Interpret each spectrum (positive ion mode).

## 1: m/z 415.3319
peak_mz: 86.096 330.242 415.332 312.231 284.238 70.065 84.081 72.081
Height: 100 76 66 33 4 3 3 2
ann: [C5H12N+] [C21H32NO2+ (loss of C5H11N)] [precursor] [C21H30NO+] [C20H30N+] - - -
ID: Likely formula C26H42N2O2 ([M+H]+, ion C26H43N2O2+). Estimated probability 0.70. Eluted at 523 s.

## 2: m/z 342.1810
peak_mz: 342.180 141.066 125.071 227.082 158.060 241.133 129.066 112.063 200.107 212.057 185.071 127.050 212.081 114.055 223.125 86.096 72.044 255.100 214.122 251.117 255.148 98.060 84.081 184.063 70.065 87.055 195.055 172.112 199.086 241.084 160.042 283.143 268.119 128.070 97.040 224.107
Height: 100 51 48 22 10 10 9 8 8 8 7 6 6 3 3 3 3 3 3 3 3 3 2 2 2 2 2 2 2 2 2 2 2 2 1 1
ann: [precursor] [C6H9N2O2+] [C6H9N2O+] [C13H11N2O2+] [C10H8NO+] [C15H17N2O+] [C5H9N2O2+] - [C13H14NO+] [C12H8N2O2+•] [C11H9N2O+] [C5H7N2O2+] [C12H10N3O+] [C5H8NO2+] - [C5H12N+] [C3H6NO+] - [C14H16NO+] - - [C5H8NO+] [C5H10N+] - [C4H8N+] [C3H7N2O+] [C12H7N2O+] - - - - - - - - -
ID: Best ion formula, uncertain: C19H24N3O3+. Estimated probability 0.53. Eluted at 551 s.

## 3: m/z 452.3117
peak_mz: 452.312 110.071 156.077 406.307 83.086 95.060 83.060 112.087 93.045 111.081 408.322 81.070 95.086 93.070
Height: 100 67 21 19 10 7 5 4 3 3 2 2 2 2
ann: [precursor] [C5H8N3+] [C6H10N3O2+] [C23H40N3O3+ (loss of CH2O2)] - [C5H7N2+] [C4H7N2+] - [C5H5N2+] - - - [C7H11+] -
ID: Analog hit: FA 14:1 amide of histidine | [M+H]+ | delta +88.0524 | +C4H8O2. 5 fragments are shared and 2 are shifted. That gives C24H41N3O5 ([M+H]+). The formula is firmer than the structure. Eluted at 534 s.

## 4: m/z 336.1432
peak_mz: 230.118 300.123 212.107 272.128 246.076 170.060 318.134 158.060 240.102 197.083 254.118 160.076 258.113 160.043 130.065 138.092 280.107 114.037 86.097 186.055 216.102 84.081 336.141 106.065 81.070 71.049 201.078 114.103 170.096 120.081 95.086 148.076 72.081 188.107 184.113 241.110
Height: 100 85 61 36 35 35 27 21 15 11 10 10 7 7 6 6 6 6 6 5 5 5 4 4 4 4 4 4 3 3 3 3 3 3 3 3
ann: [C14H16NO2+] [C17H18NO4+ (loss of 2 H2O)] [C14H14NO+] [C16H18NO3+ (loss of CH2O2 + H2O)] [C13H12NO4+ (loss of C4H10O2)] [C11H8NO+] [C17H20NO5+ (loss of H2O)] [C10H8NO+] [C15H14NO2+ (loss of C2H8O4)] [C13H11NO+•] [C16H16NO2+ (loss of CH6O4)] [C10H10NO+] [C15H16NO3+ (loss of C2H6O3)] - [C9H8N+] [C8H12NO+] - - [C5H12N+] [C11H8NO2+] [C13H14NO2+] [C5H10N+] [precursor] - - - - - - - - - - - - -
ID: Best ion formula, uncertain: C17H22NO6+. Estimated probability 0.86. Eluted at 543 s.

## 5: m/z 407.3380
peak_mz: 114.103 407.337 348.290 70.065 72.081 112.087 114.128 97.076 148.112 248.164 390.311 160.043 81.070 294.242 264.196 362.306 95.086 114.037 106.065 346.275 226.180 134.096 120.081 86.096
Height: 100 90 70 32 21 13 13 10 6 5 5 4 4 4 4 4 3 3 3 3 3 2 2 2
ann: [C5H12N3+] [precursor] [C22H38NO2+ (loss of CH5N3)] [C4H8N+] [C4H10N+] [C5H10N3+] [C7H16N+] [C5H9N2+] [C10H14N+] [C15H22NO2+] [C23H40N3O2+ (loss of NH3)] - [C6H9+] [C18H32NO2+] [C16H26NO2+] - - - - - - - - -
ID: Likely formula C23H42N4O2 ([M+H]+, ion C23H43N4O2+). Estimated probability 0.77. Eluted at 522 s.

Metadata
Organism or sample type: Ampelomyces
Instrument: Q Exactive
Material: fungal Mycelia
Extract: methanol-water (1:1)
Method: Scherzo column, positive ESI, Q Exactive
Study: Tomato Endophyte Positive Mode
